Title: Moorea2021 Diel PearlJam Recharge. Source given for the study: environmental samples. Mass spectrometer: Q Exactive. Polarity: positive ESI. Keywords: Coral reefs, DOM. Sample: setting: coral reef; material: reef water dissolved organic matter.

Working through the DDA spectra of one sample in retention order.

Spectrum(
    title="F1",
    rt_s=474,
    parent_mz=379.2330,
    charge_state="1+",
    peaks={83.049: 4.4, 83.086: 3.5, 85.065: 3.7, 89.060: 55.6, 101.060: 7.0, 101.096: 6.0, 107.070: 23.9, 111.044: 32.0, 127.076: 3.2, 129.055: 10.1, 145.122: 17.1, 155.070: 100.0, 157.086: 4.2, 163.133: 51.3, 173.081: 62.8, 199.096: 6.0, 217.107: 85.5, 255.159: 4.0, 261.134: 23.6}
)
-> Ion C18H35O8+, likely [M+H]+ of C18H34O8; structure open.
Peak assignments: 83.049: C5H7O+ | 89.060: C4H9O2+ | 101.060: C5H9O2+ | 101.096: C6H13O+ | 107.070: C4H11O3+ | 111.044: C6H7O2+ | 129.055: C6H9O3+ | 145.122: C8H17O2+ | 155.070: C8H11O3+ | 157.086: C8H13O3+ | 163.133: C8H19O3+ | 173.081: C8H13O4+ | 199.096: C10H15O4+ (loss of C8H20O4) | 217.107: C10H17O5+ (loss of C8H18O3) | 261.134: C12H21O6+ (loss of C6H14O2)
Candidates for C18H34O8 [M+H]+, with the chance of each: 0.17 CCCCOCCOCCOC(=O)CCCCC(=O)OCCOCCO (in silico) | 0.04 CCCCOCCOCCOCCOCCOC(=O)CCCCC(=O)O | 0.79 none of these

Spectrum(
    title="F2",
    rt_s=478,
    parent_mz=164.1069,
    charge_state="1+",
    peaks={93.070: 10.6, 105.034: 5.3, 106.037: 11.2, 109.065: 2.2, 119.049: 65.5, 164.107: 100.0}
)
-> The ion is C10H14NO+. Likely class: Benzene and substituted derivatives.
Peak assignments: 93.070: C7H9+ (loss of C3H5NO) | 105.034: C7H5O+ (loss of C3H9N) | 119.049: C8H7O+ (loss of C2H7N) | 164.107: C10H14NO+ (precursor)

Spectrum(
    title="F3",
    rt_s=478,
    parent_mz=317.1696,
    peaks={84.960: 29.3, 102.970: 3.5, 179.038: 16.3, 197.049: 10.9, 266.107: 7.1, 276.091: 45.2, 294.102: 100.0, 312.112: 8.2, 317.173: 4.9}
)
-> No annotation.

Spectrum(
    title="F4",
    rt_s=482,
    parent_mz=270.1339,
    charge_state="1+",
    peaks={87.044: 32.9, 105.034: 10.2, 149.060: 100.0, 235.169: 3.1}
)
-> Ion C13H20NO5+, likely [M+NH4]+ of C13H16O5; structure open.
Peak assignments: 87.044: C4H7O2+ (loss of C9H13NO3) | 105.034: C7H5O+ (loss of C6H15NO4) | 149.060: C9H9O2+ (loss of C4H11NO3)

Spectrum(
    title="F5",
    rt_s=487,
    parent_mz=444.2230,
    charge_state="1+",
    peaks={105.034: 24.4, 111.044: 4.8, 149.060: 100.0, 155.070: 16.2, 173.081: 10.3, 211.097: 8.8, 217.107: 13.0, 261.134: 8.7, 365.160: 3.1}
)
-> Ion C21H34NO9+, likely [M+NH4]+ of C21H30O9; structure open.
Peak assignments: 105.034: C7H5O+ | 111.044: C6H7O2+ | 149.060: C9H9O2+ | 155.070: C8H11O3+ | 173.081: C8H13O4+ | 211.097: C11H15O4+ | 217.107: C10H17O5+ | 261.134: C12H21O6+ (loss of C9H13NO3)
Candidates for C21H30O9 [M+NH4]+, with the chance of each: 0.13 O=C(CCCCC(=O)OCCOCCOC(=O)c1ccccc1)OCCOCCO (in silico) | 0.08 O=C(O)CCCCC(=O)OCCOCCOCCOCCOC(=O)c1ccccc1 | 0.79 none of these

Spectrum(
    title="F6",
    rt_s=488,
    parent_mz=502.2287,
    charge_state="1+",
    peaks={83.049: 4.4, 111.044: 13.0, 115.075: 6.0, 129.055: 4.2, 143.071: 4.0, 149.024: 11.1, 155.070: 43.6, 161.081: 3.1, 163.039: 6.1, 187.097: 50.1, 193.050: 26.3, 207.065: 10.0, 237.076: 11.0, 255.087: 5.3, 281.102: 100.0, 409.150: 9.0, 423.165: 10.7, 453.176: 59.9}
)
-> Ion C23H36NO11+, likely [M+NH4]+ of C23H32O11; structure open. Likely class: Carboxylic acids and derivatives.
Peak assignments: 83.049: C5H7O+ | 111.044: C6H7O2+ | 115.075: C6H11O2+ | 129.055: C6H9O3+ | 143.071: C7H11O3+ | 149.024: C8H5O3+ | 155.070: C8H11O3+ | 163.039: C9H7O3+ | 187.097: C9H15O4+ | 193.050: C10H9O4+ | 207.065: C11H11O4+ | 237.076: C12H13O5+ | 255.087: C12H15O6+ | 281.102: C14H17O6+ | 409.150: C20H25O9+ (loss of C3H11NO2) | 423.165: C21H27O9+ (loss of C2H9NO2) | 453.176: C22H29O10+ (loss of CH7NO)

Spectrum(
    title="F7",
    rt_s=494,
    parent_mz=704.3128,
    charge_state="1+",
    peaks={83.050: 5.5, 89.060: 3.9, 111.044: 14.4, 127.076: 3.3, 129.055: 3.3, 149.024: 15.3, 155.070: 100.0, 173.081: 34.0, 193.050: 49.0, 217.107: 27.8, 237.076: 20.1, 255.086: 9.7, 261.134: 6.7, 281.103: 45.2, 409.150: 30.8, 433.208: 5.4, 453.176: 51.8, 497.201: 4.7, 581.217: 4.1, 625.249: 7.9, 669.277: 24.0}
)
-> Ion C32H50NO16+, likely [M+NH4]+ of C32H46O16; structure open.
Peak assignments: 83.050: C5H7O+ | 111.044: C6H7O2+ | 149.024: C8H5O3+ | 155.070: C8H11O3+ | 173.081: C8H13O4+ | 193.050: C10H9O4+ | 217.107: C10H17O5+ | 237.076: C12H13O5+ | 255.086: C12H15O6+ | 261.134: C12H21O6+ | 281.103: C14H17O6+ | 409.150: C20H25O9+ | 433.208: C20H33O10+ | 453.176: C22H29O10+ | 497.201: C24H33O11+ | 625.249: C30H41O14+ (loss of C2H9NO2) | 669.277: C32H45O15+ (loss of H2O + NH3)

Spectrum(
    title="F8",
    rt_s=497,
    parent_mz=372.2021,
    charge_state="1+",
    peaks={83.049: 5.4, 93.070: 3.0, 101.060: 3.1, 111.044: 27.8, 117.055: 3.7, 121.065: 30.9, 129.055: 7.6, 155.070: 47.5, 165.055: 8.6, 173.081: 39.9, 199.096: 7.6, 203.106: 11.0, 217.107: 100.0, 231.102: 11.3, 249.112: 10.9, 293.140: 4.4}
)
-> Ion C18H30NO7+, likely [M+NH4]+ of C18H26O7; structure open. Likely class: Phenol ethers.
Peak assignments: 83.049: C5H7O+ | 111.044: C6H7O2+ | 121.065: C8H9O+ | 129.055: C6H9O3+ | 155.070: C8H11O3+ | 165.055: C9H9O3+ | 173.081: C8H13O4+ (loss of C10H17NO3) | 199.096: C10H15O4+ (loss of C8H15NO3) | 203.106: C13H15O2+ (loss of C5H15NO5) | 217.107: C10H17O5+ (loss of C8H13NO2) | 293.140: C16H21O5+ (loss of C2H9NO2)
Candidates for C18H26O7 [M+NH4]+, with the chance of each: 0.17 O=C(CCCCC(=O)OCCOc1ccccc1)OCCOCCO (in silico) | 0.83 none of these

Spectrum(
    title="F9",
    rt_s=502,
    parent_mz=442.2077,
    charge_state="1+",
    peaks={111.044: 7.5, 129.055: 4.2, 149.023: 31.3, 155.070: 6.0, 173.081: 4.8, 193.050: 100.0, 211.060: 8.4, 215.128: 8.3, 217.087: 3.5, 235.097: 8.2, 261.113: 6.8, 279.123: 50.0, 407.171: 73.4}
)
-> Ion C21H32NO9+, likely [M+NH4]+ of C21H28O9; structure open.
Peak assignments: 111.044: C6H7O2+ | 129.055: C6H9O3+ | 149.023: C8H5O3+ | 155.070: C8H11O3+ | 173.081: C8H13O4+ | 193.050: C10H9O4+ | 211.060: C10H11O5+ | 215.128: C11H19O4+ | 235.097: C13H15O4+ | 261.113: C15H17O4+ (loss of C6H15NO5) | 279.123: C15H19O5+ (loss of C6H13NO4) | 407.171: C21H27O8+ (loss of H2O + NH3)

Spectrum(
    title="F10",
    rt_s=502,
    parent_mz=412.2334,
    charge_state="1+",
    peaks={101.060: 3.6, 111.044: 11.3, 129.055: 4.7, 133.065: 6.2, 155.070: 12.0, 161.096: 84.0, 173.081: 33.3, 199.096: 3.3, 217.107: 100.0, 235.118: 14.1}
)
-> Ion C21H34NO7+, likely [M+NH4]+ of C21H30O7; structure open.
Peak assignments: 111.044: C6H7O2+ | 129.055: C6H9O3+ | 133.065: C9H9O+ | 155.070: C8H11O3+ | 161.096: C11H13O+ | 173.081: C8H13O4+ | 217.107: C10H17O5+ (loss of C11H17NO2) | 235.118: C10H19O6+ (loss of C11H15NO)

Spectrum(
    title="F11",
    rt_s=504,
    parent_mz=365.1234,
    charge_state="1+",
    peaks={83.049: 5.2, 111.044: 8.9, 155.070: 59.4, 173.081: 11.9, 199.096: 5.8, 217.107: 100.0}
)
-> Best ion formula, uncertain: C18H21O8+.
Peak assignments: 83.049: C5H7O+ | 111.044: C6H7O2+ | 155.070: C8H11O3+ | 173.081: C8H13O4+ (loss of C10H8O4) | 199.096: C10H15O4+ (loss of C8H6O4) | 217.107: C10H17O5+ (loss of C8H4O3)

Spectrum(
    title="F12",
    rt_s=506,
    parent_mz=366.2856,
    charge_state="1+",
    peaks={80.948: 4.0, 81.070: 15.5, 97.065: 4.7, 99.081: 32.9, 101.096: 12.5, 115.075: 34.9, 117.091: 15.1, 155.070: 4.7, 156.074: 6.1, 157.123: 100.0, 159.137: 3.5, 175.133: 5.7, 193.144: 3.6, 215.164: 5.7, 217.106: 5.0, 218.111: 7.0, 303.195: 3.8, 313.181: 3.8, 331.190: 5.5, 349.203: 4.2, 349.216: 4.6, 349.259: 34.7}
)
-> Ion C18H40NO6+, likely [M+NH4]+ of C18H36O6; structure open.
Peak assignments: 81.070: C6H9+ | 97.065: C6H9O+ | 99.081: C6H11O+ | 101.096: C6H13O+ | 115.075: C6H11O2+ | 117.091: C6H13O2+ | 155.070: C8H11O3+ | 157.123: C9H17O2+ | 175.133: C9H19O3+ (loss of C9H21NO3) | 349.259: C18H37O6+ (loss of NH3)
Candidates for C18H36O6 [M+NH4]+, with the chance of each: 0.17 C=CCOCC(C)OCC(C)OCC(C)OCC(C)OCC(C)O | 0.11 CC1COC(C)COC(C)COC(C)COC(C)COC(C)CO1 | 0.07 1,5,9,13,17,21-hexaoxacyclotetracosane, C1COCCCOCCCOCCCOCCCOCCCOC1 | 0.04 C=CCOC(C)COC(C)COC(C)COC(C)COC(C)CO | 0.61 none of these

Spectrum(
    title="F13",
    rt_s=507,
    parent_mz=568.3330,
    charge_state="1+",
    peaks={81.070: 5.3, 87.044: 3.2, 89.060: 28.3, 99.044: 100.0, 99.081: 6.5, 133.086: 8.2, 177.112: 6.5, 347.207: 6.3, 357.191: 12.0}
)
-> Ion C26H50NO12+, likely [M+NH4]+ of C26H46O12; structure open.
Peak assignments: 81.070: C6H9+ | 89.060: C4H9O2+ | 99.044: C5H7O2+ | 99.081: C6H11O+ | 133.086: C6H13O3+ | 177.112: C8H17O4+ | 347.207: C17H31O7+

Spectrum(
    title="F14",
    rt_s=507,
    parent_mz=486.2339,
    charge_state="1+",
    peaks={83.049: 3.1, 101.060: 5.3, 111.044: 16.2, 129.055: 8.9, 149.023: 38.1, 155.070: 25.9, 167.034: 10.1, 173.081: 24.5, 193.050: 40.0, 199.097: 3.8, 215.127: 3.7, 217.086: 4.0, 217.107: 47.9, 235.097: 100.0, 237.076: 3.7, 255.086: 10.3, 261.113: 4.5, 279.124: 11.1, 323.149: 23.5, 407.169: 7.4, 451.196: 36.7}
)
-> Ion C23H36NO10+, likely [M+NH4]+ of C23H32O10; structure open.
Peak assignments: 101.060: C5H9O2+ | 111.044: C6H7O2+ | 129.055: C6H9O3+ | 149.023: C8H5O3+ | 155.070: C8H11O3+ | 167.034: C8H7O4+ | 173.081: C8H13O4+ | 193.050: C10H9O4+ | 217.107: C10H17O5+ | 235.097: C13H15O4+ | 255.086: C12H15O6+ | 261.113: C15H17O4+ | 279.124: C15H19O5+ | 323.149: C17H23O6+ (loss of C6H13NO4) | 407.169: C21H27O8+ (loss of C2H9NO2) | 451.196: C23H31O9+ (loss of H2O + NH3)

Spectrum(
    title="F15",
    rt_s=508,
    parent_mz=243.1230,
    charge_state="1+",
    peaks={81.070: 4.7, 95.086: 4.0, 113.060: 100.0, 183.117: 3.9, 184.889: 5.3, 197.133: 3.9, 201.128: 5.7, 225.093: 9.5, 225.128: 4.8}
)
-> The ion is C12H19O5+. Another ion of the same compound would help confirm this.
Peak assignments: 81.070: C6H9+ (loss of C6H10O5) | 95.086: C7H11+ (loss of C5H8O5) | 113.060: C6H9O2+ (loss of C6H10O3)

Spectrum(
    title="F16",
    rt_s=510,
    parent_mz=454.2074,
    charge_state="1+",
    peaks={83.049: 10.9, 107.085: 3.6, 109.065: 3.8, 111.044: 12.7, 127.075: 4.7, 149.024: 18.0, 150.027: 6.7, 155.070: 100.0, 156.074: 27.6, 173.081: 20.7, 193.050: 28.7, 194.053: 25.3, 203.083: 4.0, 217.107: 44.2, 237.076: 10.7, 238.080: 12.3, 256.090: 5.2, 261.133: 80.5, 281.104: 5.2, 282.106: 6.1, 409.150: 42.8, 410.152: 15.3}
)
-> Unknown.

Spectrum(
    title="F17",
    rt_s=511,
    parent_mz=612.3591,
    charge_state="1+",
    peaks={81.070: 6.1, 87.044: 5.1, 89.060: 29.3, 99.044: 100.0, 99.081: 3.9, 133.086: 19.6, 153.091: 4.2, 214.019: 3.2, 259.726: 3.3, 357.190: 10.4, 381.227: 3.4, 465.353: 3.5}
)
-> Ion C28H54NO13+, likely [M+NH4]+ of C28H50O13; structure open.
Peak assignments: 81.070: C6H9+ | 87.044: C4H7O2+ | 89.060: C4H9O2+ | 99.044: C5H7O2+ | 133.086: C6H13O3+ | 153.091: C9H13O2+

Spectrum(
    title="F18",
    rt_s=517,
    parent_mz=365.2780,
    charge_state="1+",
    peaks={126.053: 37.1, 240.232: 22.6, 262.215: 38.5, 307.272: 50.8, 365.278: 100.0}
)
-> [M+Na]+ of C19H38N2O3: Lauramidopropyl betaine, CCCCCCCCCCCC(=O)NCCC[N+](C)(C)CC(=O)[O-], or an isomer much like it.
Peak assignments: 126.053: C4H9NNaO2+ | 240.232: C15H30NO+ (loss of C4H8NNaO2) | 262.215: C15H29NNaO+ (loss of C4H9NO2) | 307.272: C17H36N2NaO+ (loss of C2H2O2) | 365.278: C19H38N2NaO3+ (precursor)
Candidates for C19H38N2O3 [M+Na]+, with the chance of each: 0.94 Lauramidopropyl betaine, CCCCCCCCCCCC(=O)NCCC[N+](C)(C)CC(=O)[O-] | 0.06 none of these

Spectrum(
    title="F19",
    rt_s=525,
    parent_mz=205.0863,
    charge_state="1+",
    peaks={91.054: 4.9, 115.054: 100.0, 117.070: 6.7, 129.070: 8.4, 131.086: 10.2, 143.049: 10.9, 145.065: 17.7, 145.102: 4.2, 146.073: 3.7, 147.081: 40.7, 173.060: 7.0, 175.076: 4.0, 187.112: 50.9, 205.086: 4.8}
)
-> The ion is C12H13O3+.
Peak assignments: 91.054: C7H7+ (loss of C5H6O3) | 115.054: C9H7+ (loss of C3H6O3) | 117.070: C9H9+ (loss of C3H4O3) | 129.070: C10H9+ (loss of C2H4O3) | 131.086: C10H11+ (loss of C2H2O3) | 143.049: C10H7O+ (loss of C2H6O2) | 145.065: C10H9O+ (loss of C2H4O2) | 147.081: C10H11O+ (loss of C2H2O2) | 173.060: C11H9O2+ (loss of CH4O) | 205.086: C12H13O3+ (precursor)

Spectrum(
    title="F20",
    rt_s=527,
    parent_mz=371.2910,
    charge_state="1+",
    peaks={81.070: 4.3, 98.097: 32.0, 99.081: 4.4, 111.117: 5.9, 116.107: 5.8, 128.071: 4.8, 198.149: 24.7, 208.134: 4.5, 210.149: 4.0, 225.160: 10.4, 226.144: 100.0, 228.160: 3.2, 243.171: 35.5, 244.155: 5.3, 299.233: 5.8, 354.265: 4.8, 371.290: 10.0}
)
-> The ion is C20H39N2O4+.
Peak assignments: 81.070: C6H9+ | 98.097: C6H12N+ | 99.081: C6H11O+ | 111.117: C8H15+ | 116.107: C6H14NO+ | 128.071: C6H10NO2+ | 198.149: C11H20NO2+ (loss of C9H19NO2) | 225.160: C12H21N2O2+ (loss of C8H18O2) | 226.144: C12H20NO3+ (loss of C8H19NO) | 243.171: C12H23N2O3+ (loss of C8H16O) | 244.155: C12H22NO4+ (loss of C8H17N) | 299.233: C16H31N2O3+ (loss of C4H8O) | 354.265: C20H36NO4+ (loss of NH3) | 371.290: C20H39N2O4+ (precursor)

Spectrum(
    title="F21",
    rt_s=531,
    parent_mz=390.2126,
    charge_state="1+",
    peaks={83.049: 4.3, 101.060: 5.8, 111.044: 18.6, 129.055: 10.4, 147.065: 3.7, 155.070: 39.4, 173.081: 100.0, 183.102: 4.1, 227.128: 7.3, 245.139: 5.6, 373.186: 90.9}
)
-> Ion C18H32NO8+, likely [M+NH4]+ of C18H28O8; structure open.
Peak assignments: 83.049: C5H7O+ | 101.060: C5H9O2+ | 111.044: C6H7O2+ | 129.055: C6H9O3+ | 155.070: C8H11O3+ | 173.081: C8H13O4+ | 183.102: C10H15O3+ | 227.128: C12H19O4+ (loss of C6H13NO4) | 245.139: C12H21O5+ (loss of C6H11NO3) | 373.186: C18H29O8+ (loss of NH3)
Candidates for C18H28O8 [M+NH4]+, with the chance of each: 0.11 O=C1CCCCC(=O)OCCOC(=O)CCCCC(=O)OCCCCO1 (in silico) | 0.89 none of these

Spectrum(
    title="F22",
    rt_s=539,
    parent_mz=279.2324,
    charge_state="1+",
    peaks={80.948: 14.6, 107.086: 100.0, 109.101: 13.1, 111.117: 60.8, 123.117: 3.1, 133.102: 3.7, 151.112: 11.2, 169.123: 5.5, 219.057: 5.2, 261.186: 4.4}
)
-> The ion is C18H31O2+.
Peak assignments: 107.086: C8H11+ (loss of C10H20O2) | 109.101: C8H13+ (loss of C10H18O2) | 111.117: C8H15+ (loss of C10H16O2) | 151.112: C10H15O+ (loss of C8H16O) | 169.123: C10H17O2+ (loss of C8H14)

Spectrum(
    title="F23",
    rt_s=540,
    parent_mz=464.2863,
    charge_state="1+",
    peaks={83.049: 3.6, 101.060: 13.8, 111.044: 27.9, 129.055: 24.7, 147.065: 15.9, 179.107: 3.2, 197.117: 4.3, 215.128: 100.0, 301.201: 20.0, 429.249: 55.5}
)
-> Ion C22H42NO9+, likely [M+NH4]+ of C22H38O9; structure open.
Peak assignments: 101.060: C5H9O2+ | 111.044: C6H7O2+ | 129.055: C6H9O3+ | 147.065: C6H11O4+ | 197.117: C11H17O3+ | 215.128: C11H19O4+ | 301.201: C16H29O5+ (loss of C6H13NO4) | 429.249: C22H37O8+ (loss of H2O + NH3)

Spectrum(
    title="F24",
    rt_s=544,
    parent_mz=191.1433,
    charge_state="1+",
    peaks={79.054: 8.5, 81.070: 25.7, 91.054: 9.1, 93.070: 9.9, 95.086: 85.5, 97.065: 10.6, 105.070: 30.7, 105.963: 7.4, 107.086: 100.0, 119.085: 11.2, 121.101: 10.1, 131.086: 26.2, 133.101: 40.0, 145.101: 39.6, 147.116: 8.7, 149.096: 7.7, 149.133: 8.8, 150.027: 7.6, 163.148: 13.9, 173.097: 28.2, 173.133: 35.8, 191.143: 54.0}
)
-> The ion is C13H19O+.
Peak assignments: 79.054: C6H7+ (loss of C7H12O) | 81.070: C6H9+ (loss of C7H10O) | 91.054: C7H7+ (loss of C6H12O) | 93.070: C7H9+ (loss of C6H10O) | 95.086: C7H11+ (loss of C6H8O) | 97.065: C6H9O+ (loss of C7H10) | 105.070: C8H9+ (loss of C5H10O) | 107.086: C8H11+ (loss of C5H8O) | 119.085: C9H11+ (loss of C4H8O) | 121.101: C9H13+ (loss of C4H6O) | 131.086: C10H11+ (loss of C3H8O) | 133.101: C10H13+ (loss of C3H6O) | 145.101: C11H13+ (loss of C2H6O) | 147.116: C11H15+ (loss of C2H4O) | 149.096: C10H13O+ (loss of C3H6) | 149.133: C11H17+ (loss of C2H2O) | 163.148: C12H19+ (loss of CO) | 173.133: C13H17+ (loss of H2O) | 191.143: C13H19O+ (precursor)

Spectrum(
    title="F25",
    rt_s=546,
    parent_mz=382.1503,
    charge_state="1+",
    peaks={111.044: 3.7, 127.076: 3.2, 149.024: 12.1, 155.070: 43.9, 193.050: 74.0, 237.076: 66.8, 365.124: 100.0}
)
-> Ion C18H24NO8+, likely [M+NH4]+ of C18H20O8; structure open.
Peak assignments: 149.024: C8H5O3+ | 155.070: C8H11O3+ | 193.050: C10H9O4+ (loss of C8H15NO4) | 237.076: C12H13O5+ (loss of C6H11NO3) | 365.124: C18H21O8+ (loss of NH3)
Candidates for C18H20O8 [M+NH4]+, with the chance of each: 0.15 O=C1CCCCC(=O)OCCOC(=O)c2cccc(c2)C(=O)OCCO1 | 0.05 O=C1CCCCC(=O)OCCOC(=O)c2ccccc2C(=O)OCCO1 (in silico) | 0.03 O=C1CCCCC(=O)OCCOC(=O)c2ccc(cc2)C(=O)OCCO1 (in silico) | 0.77 none of these
